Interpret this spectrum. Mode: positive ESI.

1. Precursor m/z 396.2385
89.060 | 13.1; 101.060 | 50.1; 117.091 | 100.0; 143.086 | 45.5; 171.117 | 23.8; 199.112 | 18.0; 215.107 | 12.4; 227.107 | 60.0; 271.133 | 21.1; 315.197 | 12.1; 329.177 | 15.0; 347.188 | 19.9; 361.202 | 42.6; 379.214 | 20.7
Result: C21H34NO6+; most likely C21H30O6 as [M+NH4]+. No structure assigned. (p = 0.90). RT = 9.0 min.
Annotated peaks: 101.060: C5H9O2+; 117.091: C6H13O2+; 143.086: C11H11+; 171.117: C13H15+; 199.112: C14H15O+; 215.107: C14H15O2+; 361.202: C21H29O5+ loss of H2O + NH3

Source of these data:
Source given for the study: environmental samples
MS platform: Q Exactive
Study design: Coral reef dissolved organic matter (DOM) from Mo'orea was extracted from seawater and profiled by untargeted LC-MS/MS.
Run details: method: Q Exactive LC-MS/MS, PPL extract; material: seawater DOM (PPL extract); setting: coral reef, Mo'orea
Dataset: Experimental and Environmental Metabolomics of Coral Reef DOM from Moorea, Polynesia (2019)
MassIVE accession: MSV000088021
